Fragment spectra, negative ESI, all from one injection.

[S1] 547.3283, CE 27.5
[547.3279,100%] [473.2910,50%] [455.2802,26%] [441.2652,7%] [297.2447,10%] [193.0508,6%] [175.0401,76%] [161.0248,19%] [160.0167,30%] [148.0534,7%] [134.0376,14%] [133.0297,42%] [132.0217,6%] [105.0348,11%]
The ion is C31H47O8-.
Peaks:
- 105.0348 C7H5O-
- 133.0297 C8H5O2-
- 134.0376 C8H6O2-•
- 161.0248 C9H5O3-
- 175.0401 C10H7O3-
- 193.0508 C10H9O4-
- 297.2447 C18H33O3-
- 441.2652 C27H37O5-
- 455.2802 C28H39O5- (loss of C3H8O3)
- 473.2910 C28H41O6- (loss of C3H6O2)
- 547.3279 precursor

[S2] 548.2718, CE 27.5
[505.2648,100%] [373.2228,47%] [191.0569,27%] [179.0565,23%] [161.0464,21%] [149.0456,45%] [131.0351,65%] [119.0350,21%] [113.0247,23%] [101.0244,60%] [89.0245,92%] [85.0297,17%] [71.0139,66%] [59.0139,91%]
Best ion formula, uncertain: C25H42NO12-.
Peaks:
- 59.0139 C2H3O2-
- 71.0139 C3H3O2-
- 85.0297 C4H5O2-
- 89.0245 C3H5O3-
- 101.0244 C4H5O3-
- 113.0247 C5H5O3-
- 119.0350 C4H7O4-
- 131.0351 C5H7O4-
- 149.0456 C5H9O5-
- 161.0464 C6H9O5-
- 179.0565 C6H11O6-
- 191.0569 C7H11O6-
- 373.2228 C19H33O7-
- 505.2648 C24H41O11- (loss of HNCO)

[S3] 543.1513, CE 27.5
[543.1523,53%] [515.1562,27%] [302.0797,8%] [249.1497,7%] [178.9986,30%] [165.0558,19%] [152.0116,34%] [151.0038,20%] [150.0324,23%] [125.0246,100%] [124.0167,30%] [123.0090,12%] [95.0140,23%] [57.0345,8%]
Ion C27H27O12-, likely [M-H]- of C27H28O12; structure open.
Peaks:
- 57.0345 C3H5O-
- 95.0140 C5H3O2-
- 124.0167 C6H4O3-•
- 125.0246 C6H5O3-
- 150.0324 C8H6O3-•
- 152.0116 C7H4O4-•
- 165.0558 C9H9O3-
- 249.1497 C15H21O3-
- 515.1562 C26H27O11- (loss of CO)
- 543.1523 precursor

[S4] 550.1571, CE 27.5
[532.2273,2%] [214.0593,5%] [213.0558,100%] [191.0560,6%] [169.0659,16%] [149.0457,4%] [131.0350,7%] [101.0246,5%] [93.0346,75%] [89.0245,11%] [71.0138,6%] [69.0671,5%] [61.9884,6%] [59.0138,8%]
Level 4: C25H29NO13 | [M-H]-.
Peaks:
- 59.0138 C2H3O2-
- 71.0138 C3H3O2-
- 89.0245 C3H5O3-
- 93.0346 C6H5O-
- 101.0246 C4H5O3-
- 131.0350 C5H7O4-
- 169.0659 C12H9O-
- 191.0560 C7H11O6-
- 213.0558 C13H9O3-

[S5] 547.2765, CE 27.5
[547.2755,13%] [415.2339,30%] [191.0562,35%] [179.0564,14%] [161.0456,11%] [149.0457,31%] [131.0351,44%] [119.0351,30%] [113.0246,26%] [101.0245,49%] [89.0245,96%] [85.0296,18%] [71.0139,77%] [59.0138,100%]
The ion is C26H43O12-.
Peaks:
- 59.0138 C2H3O2-
- 71.0139 C3H3O2-
- 85.0296 C4H5O2-
- 89.0245 C3H5O3-
- 101.0245 C4H5O3-
- 113.0246 C5H5O3-
- 119.0351 C4H7O4-
- 131.0351 C5H7O4-
- 149.0457 C5H9O5-
- 161.0456 C6H9O5-
- 179.0564 C6H11O6-
- 191.0562 C7H11O6-
- 415.2339 C21H35O8-
- 547.2755 precursor

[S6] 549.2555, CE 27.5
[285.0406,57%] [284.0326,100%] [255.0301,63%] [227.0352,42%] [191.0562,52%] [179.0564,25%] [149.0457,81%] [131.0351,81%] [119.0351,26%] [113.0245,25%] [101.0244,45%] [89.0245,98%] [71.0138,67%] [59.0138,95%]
The ion is C25H41O13-.
Peaks:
- 59.0138 C2H3O2-
- 71.0138 C3H3O2-
- 89.0245 C3H5O3-
- 101.0244 C4H5O3-
- 113.0245 C5H5O3-
- 119.0351 C4H7O4-
- 131.0351 C5H7O4-
- 149.0457 C5H9O5-
- 179.0564 C6H11O6-
- 191.0562 C7H11O6-
- 227.0352 C13H7O4-
- 284.0326 C15H8O6-•
- 285.0406 C15H9O6-

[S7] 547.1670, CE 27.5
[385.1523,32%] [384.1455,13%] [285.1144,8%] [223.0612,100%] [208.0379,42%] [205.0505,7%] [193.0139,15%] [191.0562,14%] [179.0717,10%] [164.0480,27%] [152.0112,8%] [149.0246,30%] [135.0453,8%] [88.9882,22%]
Ion C23H31O15-, likely [M-H]- of C23H32O15; structure open.
Peaks:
- 88.9882 C2HO4-
- 135.0453 C8H7O2-
- 149.0246 C8H5O3-
- 164.0480 C9H8O3-•
- 179.0717 C10H11O3-
- 191.0562 C7H11O6-
- 193.0139 C9H5O5-
- 205.0505 C11H9O4-
- 208.0379 C10H8O5-•
- 223.0612 C11H11O5-
- 285.1144 C17H17O4-
- 385.1523 C18H25O9-

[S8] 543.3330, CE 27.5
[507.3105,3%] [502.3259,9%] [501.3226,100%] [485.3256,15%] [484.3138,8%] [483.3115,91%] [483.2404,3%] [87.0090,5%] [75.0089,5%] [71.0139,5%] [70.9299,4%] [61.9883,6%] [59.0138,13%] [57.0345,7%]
The ion is C32H47O7-.
Peaks:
- 57.0345 C3H5O-
- 59.0138 C2H3O2-
- 71.0139 C3H3O2-
- 75.0089 C2H3O3-
- 87.0090 C3H3O3-
- 483.3115 C30H43O5- (loss of C2H4O2)
- 501.3226 C30H45O6- (loss of C2H2O)

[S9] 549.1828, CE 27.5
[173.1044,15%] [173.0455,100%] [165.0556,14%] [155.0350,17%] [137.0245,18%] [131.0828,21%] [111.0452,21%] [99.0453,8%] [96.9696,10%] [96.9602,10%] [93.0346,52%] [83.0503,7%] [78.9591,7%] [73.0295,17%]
The ion is C23H33O15-.
Peaks:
- 73.0295 C3H5O2-
- 83.0503 C5H7O-
- 93.0346 C6H5O-
- 99.0453 C5H7O2-
- 111.0452 C6H7O2-
- 137.0245 C7H5O3-
- 155.0350 C7H7O4-
- 165.0556 C9H9O3-
- 173.0455 C7H9O5-

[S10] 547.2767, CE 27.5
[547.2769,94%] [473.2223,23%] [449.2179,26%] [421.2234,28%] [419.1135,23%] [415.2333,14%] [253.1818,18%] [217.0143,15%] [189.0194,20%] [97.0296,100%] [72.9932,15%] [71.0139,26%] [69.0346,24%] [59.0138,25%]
Ion C26H43O12-, likely [M-H]- of C26H44O12; structure open.
Peaks:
- 59.0138 C2H3O2-
- 69.0346 C4H5O-
- 71.0139 C3H3O2-
- 72.9932 C2HO3-
- 97.0296 C5H5O2-
- 253.1818 C15H25O3-
- 415.2333 C21H35O8-
- 421.2234 C23H33O7-
- 449.2179 C24H33O8- (loss of C2H10O4)
- 547.2769 precursor

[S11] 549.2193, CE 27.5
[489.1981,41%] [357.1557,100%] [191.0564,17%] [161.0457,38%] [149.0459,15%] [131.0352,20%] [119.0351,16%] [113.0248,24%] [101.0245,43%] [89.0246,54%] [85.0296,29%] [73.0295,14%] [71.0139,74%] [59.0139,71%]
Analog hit: a known compound | CC1(C)C2CC=C(COC3OC(COC4OCC(O)(CO)C4O)C(O)C(O)C3O)C1C2 | [M+CH3COO]- | delta +43.9898 | +CO2. 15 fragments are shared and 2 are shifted. Formula C22H34O12, [M+CH3COO]-. The formula is firmer than the structure.
Peaks:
- 59.0139 C2H3O2-
- 71.0139 C3H3O2-
- 73.0295 C3H5O2-
- 85.0296 C4H5O2-
- 89.0246 C3H5O3-
- 101.0245 C4H5O3-
- 113.0248 C5H5O3-
- 131.0352 C5H7O4-
- 149.0459 C5H9O5-
- 161.0457 C6H9O5-
- 191.0564 C7H11O6-
- 357.1557 C17H25O8-
- 489.1981 C22H33O12- (loss of C2H4O2)

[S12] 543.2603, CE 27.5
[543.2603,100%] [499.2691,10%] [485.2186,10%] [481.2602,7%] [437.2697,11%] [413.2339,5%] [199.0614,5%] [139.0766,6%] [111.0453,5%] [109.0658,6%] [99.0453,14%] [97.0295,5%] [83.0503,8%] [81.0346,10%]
The ion is C30H39O9-.
Peaks:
- 81.0346 C5H5O-
- 83.0503 C5H7O-
- 97.0295 C5H5O2-
- 99.0453 C5H7O2-
- 109.0658 C7H9O-
- 111.0453 C6H7O2-
- 139.0766 C8H11O2-
- 199.0614 C9H11O5-
- 413.2339 C25H33O5-
- 437.2697 C28H37O4-
- 481.2602 C29H37O6- (loss of CH2O3)
- 485.2186 C27H33O8- (loss of C3H6O)
- 543.2603 precursor

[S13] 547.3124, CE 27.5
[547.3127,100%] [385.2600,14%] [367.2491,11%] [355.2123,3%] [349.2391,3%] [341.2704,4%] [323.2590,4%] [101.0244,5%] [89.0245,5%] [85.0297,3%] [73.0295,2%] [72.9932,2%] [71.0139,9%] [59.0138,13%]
The ion is C27H47O11-.
Peaks:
- 59.0138 C2H3O2-
- 71.0139 C3H3O2-
- 72.9932 C2HO3-
- 73.0295 C3H5O2-
- 85.0297 C4H5O2-
- 89.0245 C3H5O3-
- 101.0244 C4H5O3-
- 323.2590 C20H35O3-
- 341.2704 C20H37O4-
- 349.2391 C21H33O4-
- 355.2123 C19H31O6-
- 367.2491 C21H35O5-
- 385.2600 C21H37O6-
- 547.3127 precursor

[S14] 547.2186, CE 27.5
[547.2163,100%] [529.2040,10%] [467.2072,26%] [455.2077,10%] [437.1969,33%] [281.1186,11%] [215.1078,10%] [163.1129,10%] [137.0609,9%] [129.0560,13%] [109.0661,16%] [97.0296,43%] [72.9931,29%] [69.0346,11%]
Ion C28H35O11-, likely [M-H]- of C28H36O11; structure open.
Peaks:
- 69.0346 C4H5O-
- 72.9931 C2HO3-
- 97.0296 C5H5O2-
- 109.0661 C7H9O-
- 129.0560 C6H9O3-
- 137.0609 C8H9O2-
- 163.1129 C11H15O-
- 215.1078 C14H15O2-
- 281.1186 C18H17O3-
- 437.1969 C26H29O6-
- 455.2077 C26H31O7- (loss of C2H4O4)
- 467.2072 C27H31O7- (loss of CH4O4)
- 547.2163 precursor

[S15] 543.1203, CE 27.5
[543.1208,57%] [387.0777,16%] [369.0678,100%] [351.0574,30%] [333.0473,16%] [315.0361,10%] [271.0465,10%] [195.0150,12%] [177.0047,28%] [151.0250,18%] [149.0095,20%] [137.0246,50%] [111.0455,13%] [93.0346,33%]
Level 4: C19H27O18-.
Peaks:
- 93.0346 C6H5O-
- 111.0455 C6H7O2-
- 137.0246 C7H5O3-
- 149.0095 C4H5O6-
- 151.0250 C4H7O6-
- 177.0047 C5H5O7-
- 195.0150 C5H7O8-
- 271.0465 C11H11O8-
- 315.0361 C12H11O10-
- 333.0473 C12H13O11-
- 351.0574 C12H15O12-
- 369.0678 C12H17O13-
- 387.0777 C12H19O14-
- 543.1208 precursor

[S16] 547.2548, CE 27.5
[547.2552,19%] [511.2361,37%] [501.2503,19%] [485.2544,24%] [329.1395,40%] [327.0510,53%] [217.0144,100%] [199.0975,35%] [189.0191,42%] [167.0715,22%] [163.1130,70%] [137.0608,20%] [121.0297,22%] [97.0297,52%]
The ion is C29H39O10-.
Peaks:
- 97.0297 C5H5O2-
- 121.0297 C7H5O2-
- 137.0608 C8H9O2-
- 163.1130 C11H15O-
- 167.0715 C9H11O3-
- 199.0975 C10H15O4-
- 329.1395 C19H21O5-
- 485.2544 C28H37O7- (loss of CH2O3)
- 501.2503 C28H37O8- (loss of CH2O2)
- 511.2361 C29H35O8- (loss of 2 H2O)
- 547.2552 precursor

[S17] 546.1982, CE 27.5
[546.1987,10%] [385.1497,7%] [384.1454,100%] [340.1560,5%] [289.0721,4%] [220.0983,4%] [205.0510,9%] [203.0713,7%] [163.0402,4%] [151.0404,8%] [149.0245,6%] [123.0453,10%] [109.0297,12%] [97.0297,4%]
Ion C27H32NO11-, likely [M-H]- of C27H33NO11; structure open.
Peaks:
- 109.0297 C6H5O2-
- 123.0453 C7H7O2-
- 149.0245 C8H5O3-
- 151.0404 C8H7O3-
- 163.0402 C9H7O3-
- 203.0713 C12H11O3-
- 205.0510 C11H9O4-
- 340.1560 C20H22NO4-
- 384.1454 C21H22NO6-
- 546.1987 precursor

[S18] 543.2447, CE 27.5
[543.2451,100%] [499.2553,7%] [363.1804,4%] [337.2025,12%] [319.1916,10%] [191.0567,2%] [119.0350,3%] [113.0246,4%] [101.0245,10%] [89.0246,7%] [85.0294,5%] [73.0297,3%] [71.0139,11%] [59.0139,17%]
The ion is C26H39O12-.
Peaks:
- 59.0139 C2H3O2-
- 71.0139 C3H3O2-
- 73.0297 C3H5O2-
- 85.0294 C4H5O2-
- 89.0246 C3H5O3-
- 101.0245 C4H5O3-
- 113.0246 C5H5O3-
- 119.0350 C4H7O4-
- 191.0567 C7H11O6-
- 319.1916 C19H27O4-
- 337.2025 C19H29O5-
- 499.2553 C25H39O10- (loss of CO2)
- 543.2451 precursor

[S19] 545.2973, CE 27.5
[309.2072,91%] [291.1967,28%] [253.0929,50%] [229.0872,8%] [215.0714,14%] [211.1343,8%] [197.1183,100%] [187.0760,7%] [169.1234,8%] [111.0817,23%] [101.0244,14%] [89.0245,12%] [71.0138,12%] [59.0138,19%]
The ion is C27H45O11-.
Peaks:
- 59.0138 C2H3O2-
- 71.0138 C3H3O2-
- 89.0245 C3H5O3-
- 101.0244 C4H5O3-
- 111.0817 C7H11O-
- 169.1234 C10H17O2-
- 187.0760 C12H11O2-
- 197.1183 C11H17O3-
- 211.1343 C12H19O3-
- 215.0714 C13H11O3-
- 229.0872 C14H13O3-
- 253.0929 C9H17O8-
- 291.1967 C18H27O3-
- 309.2072 C18H29O4-

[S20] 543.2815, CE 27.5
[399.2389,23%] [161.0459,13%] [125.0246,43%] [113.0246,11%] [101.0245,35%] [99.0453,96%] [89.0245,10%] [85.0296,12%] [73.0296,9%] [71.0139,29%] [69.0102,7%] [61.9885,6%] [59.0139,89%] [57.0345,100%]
The ion is C27H43O11-.
Peaks:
- 57.0345 C3H5O-
- 59.0139 C2H3O2-
- 71.0139 C3H3O2-
- 73.0296 C3H5O2-
- 85.0296 C4H5O2-
- 89.0245 C3H5O3-
- 99.0453 C5H7O2-
- 101.0245 C4H5O3-
- 113.0246 C5H5O3-
- 125.0246 C6H5O3-
- 161.0459 C6H9O5-
- 399.2389 C21H35O7-

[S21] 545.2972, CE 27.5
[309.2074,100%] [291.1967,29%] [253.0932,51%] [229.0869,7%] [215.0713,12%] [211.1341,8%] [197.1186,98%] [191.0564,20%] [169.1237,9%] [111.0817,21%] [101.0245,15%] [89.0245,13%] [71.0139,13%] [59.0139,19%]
The ion is C27H45O11-.
Peaks:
- 59.0139 C2H3O2-
- 71.0139 C3H3O2-
- 89.0245 C3H5O3-
- 101.0245 C4H5O3-
- 111.0817 C7H11O-
- 169.1237 C10H17O2-
- 191.0564 C7H11O6-
- 197.1186 C11H17O3-
- 211.1341 C12H19O3-
- 215.0713 C13H11O3-
- 229.0869 C14H13O3-
- 253.0932 C9H17O8-
- 291.1967 C18H27O3-
- 309.2074 C18H29O4-

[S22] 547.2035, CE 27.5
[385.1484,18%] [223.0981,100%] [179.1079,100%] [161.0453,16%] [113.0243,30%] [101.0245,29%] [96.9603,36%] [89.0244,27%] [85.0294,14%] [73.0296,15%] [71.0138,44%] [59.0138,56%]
Ion C24H35O14-, likely [M-H]- of C24H36O14; structure open.
Peaks:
- 59.0138 C2H3O2-
- 71.0138 C3H3O2-
- 73.0296 C3H5O2-
- 85.0294 C4H5O2-
- 89.0244 C3H5O3-
- 101.0245 C4H5O3-
- 113.0243 C5H5O3-
- 161.0453 C6H9O5-
- 179.1079 C11H15O2-
- 223.0981 C12H15O4-

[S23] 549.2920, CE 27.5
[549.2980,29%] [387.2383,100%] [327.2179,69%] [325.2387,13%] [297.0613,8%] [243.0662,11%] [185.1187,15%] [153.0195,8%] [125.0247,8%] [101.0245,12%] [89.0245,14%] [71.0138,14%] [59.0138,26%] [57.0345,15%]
The ion is C26H45O12-.
Peaks:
- 57.0345 C3H5O-
- 59.0138 C2H3O2-
- 71.0138 C3H3O2-
- 89.0245 C3H5O3-
- 101.0245 C4H5O3-
- 125.0247 C6H5O3-
- 153.0195 C7H5O4-
- 185.1187 C10H17O3-
- 243.0662 C14H11O4-
- 297.0613 C13H13O8-
- 325.2387 C19H33O4-
- 327.2179 C18H31O5-
- 387.2383 C20H35O7-
- 549.2980 precursor

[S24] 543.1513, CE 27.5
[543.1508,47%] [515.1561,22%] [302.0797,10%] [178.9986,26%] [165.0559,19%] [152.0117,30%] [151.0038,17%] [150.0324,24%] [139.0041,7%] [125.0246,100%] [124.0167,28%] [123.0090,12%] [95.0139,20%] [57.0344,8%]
Ion C27H27O12-, likely [M-H]- of C27H28O12; structure open.
Peaks:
- 57.0344 C3H5O-
- 95.0139 C5H3O2-
- 124.0167 C6H4O3-•
- 125.0246 C6H5O3-
- 150.0324 C8H6O3-•
- 152.0117 C7H4O4-•
- 165.0559 C9H9O3-
- 515.1561 C26H27O11- (loss of CO)
- 543.1508 precursor

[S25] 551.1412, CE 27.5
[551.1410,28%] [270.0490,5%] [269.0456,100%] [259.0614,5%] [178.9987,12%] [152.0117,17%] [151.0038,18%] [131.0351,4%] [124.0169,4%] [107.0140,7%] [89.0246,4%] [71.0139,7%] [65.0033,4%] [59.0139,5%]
Ion C25H27O14-, likely [M-H]- of C25H28O14; structure open.
Peaks:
- 59.0139 C2H3O2-
- 65.0033 C4HO-
- 71.0139 C3H3O2-
- 131.0351 C5H7O4-
- 152.0117 C7H4O4-•
- 259.0614 C14H11O5-
- 269.0456 C15H9O5-
- 551.1410 precursor
Structure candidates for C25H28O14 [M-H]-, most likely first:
- O=C1c2c(O)cc(O)cc2OC(c2ccc(O)cc2)C1OC1OC(COC2OCC(O)C(O)C2O)C(O)C1O (in silico) 0.05
- O=C1c2c(O)cc(O)cc2OC(c2ccc(O)cc2)C1OC1OCC(O)C(O)C1OC1OCC(O)C(O)C1O (in silico) 0.05
- O=C1c2c(O)cc(O)cc2OC(c2ccc(O)cc2)C1OC1OCC(OC2OCC(O)C(O)C2O)C(O)C1O (in silico) 0.04
- not listed 0.86

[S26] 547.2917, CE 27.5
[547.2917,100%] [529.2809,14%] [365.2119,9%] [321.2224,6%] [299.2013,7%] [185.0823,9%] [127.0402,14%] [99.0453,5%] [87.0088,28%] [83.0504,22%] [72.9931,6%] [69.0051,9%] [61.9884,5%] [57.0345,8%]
The ion is C30H43O9-.
Peaks:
- 57.0345 C3H5O-
- 72.9931 C2HO3-
- 83.0504 C5H7O-
- 87.0088 C3H3O3-
- 99.0453 C5H7O2-
- 127.0402 C6H7O3-
- 185.0823 C9H13O4-
- 299.2013 C20H27O2-
- 321.2224 C23H29O-
- 365.2119 C24H29O3-
- 529.2809 C30H41O8- (loss of H2O)
- 547.2917 precursor

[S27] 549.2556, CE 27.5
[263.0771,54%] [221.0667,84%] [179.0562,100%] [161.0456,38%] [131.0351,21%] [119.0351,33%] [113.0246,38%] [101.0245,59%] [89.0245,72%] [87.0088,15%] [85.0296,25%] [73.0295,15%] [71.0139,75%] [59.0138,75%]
The ion is C25H41O13-.
Peaks:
- 59.0138 C2H3O2-
- 71.0139 C3H3O2-
- 73.0295 C3H5O2-
- 85.0296 C4H5O2-
- 87.0088 C3H3O3-
- 89.0245 C3H5O3-
- 101.0245 C4H5O3-
- 113.0246 C5H5O3-
- 119.0351 C4H7O4-
- 131.0351 C5H7O4-
- 161.0456 C6H9O5-
- 179.0562 C6H11O6-
- 221.0667 C8H13O7-
- 263.0771 C10H15O8-

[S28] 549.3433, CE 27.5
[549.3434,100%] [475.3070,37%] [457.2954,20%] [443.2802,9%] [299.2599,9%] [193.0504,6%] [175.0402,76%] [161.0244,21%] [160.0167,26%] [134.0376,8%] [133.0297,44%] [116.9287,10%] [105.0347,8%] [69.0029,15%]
The ion is C31H49O8-. Class: Cinnamic acids and derivatives.
Peaks:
- 105.0347 C7H5O-
- 133.0297 C8H5O2-
- 134.0376 C8H6O2-•
- 161.0244 C9H5O3-
- 175.0402 C10H7O3-
- 193.0504 C10H9O4-
- 299.2599 C18H35O3-
- 443.2802 C27H39O5-
- 457.2954 C28H41O5- (loss of C3H8O3)
- 475.3070 C28H43O6- (loss of C3H6O2)
- 549.3434 precursor

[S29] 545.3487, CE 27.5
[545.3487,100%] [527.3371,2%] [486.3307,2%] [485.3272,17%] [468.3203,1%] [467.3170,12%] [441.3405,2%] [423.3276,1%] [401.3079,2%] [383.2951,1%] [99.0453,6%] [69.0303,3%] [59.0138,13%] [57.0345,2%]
The ion is C32H49O7-.
Peaks:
- 57.0345 C3H5O-
- 59.0138 C2H3O2-
- 99.0453 C5H7O2-
- 383.2951 C26H39O2-
- 401.3079 C26H41O3-
- 423.3276 C29H43O2-
- 467.3170 C30H43O4- (loss of C2H6O3)
- 485.3272 C30H45O5- (loss of C2H4O2)
- 527.3371 C32H47O6- (loss of H2O)
- 545.3487 precursor

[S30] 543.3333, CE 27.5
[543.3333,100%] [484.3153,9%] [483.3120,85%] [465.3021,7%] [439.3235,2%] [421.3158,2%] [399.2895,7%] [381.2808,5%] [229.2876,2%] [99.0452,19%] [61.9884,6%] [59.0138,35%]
The ion is C32H47O7-.
Peaks:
- 59.0138 C2H3O2-
- 99.0452 C5H7O2-
- 381.2808 C26H37O2-
- 465.3021 C30H41O4- (loss of C2H6O3)
- 483.3120 C30H43O5- (loss of C2H4O2)
- 543.3333 precursor

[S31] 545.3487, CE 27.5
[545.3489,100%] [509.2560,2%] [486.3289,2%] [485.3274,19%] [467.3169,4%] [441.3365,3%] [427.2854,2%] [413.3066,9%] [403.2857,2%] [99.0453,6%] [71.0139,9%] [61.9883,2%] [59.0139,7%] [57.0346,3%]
Level 4: C32H49O7-.
Peaks:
- 57.0346 C3H5O-
- 59.0139 C2H3O2-
- 71.0139 C3H3O2-
- 99.0453 C5H7O2-
- 403.2857 C25H39O4-
- 413.3066 C27H41O3-
- 427.2854 C27H39O4-
- 467.3169 C30H43O4- (loss of C2H6O3)
- 485.3274 C30H45O5- (loss of C2H4O2)
- 545.3489 precursor

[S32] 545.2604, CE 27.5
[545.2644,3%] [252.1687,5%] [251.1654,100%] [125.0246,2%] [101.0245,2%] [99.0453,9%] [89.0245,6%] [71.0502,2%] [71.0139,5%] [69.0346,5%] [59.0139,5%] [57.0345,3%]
The ion is C26H41O12-.
Peaks:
- 59.0139 C2H3O2-
- 69.0346 C4H5O-
- 71.0139 C3H3O2-
- 89.0245 C3H5O3-
- 99.0453 C5H7O2-
- 251.1654 C15H23O3-
- 545.2644 precursor

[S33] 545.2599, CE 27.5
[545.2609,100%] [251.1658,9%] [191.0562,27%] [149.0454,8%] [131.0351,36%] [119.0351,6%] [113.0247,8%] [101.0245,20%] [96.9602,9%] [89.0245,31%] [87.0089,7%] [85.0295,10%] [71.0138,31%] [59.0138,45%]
Ion C26H41O12-, likely [M-H]- of C26H42O12; structure open.
Peaks:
- 59.0138 C2H3O2-
- 71.0138 C3H3O2-
- 85.0295 C4H5O2-
- 87.0089 C3H3O3-
- 89.0245 C3H5O3-
- 101.0245 C4H5O3-
- 113.0247 C5H5O3-
- 119.0351 C4H7O4-
- 131.0351 C5H7O4-
- 149.0454 C5H9O5-
- 191.0562 C7H11O6-
- 251.1658 C15H23O3-
- 545.2609 precursor
Structure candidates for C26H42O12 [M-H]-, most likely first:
- CC(=O)OCC1OC(OC(C)CCC2C(C)=CC(=O)CC2(C)C)C(OC2OCC(O)(CO)C2O)C(O)C1O (in silico) 0.09
- CC(=O)OC1C(OC(C)CCC2C(C)=CC(=O)CC2(C)C)OC(COC2OCC(O)(CO)C2O)C(O)C1O (in silico) 0.04
- not listed 0.87

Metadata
Species named by the depositors: Schisandra chinensis
Acquired on: Q Exactive
Project: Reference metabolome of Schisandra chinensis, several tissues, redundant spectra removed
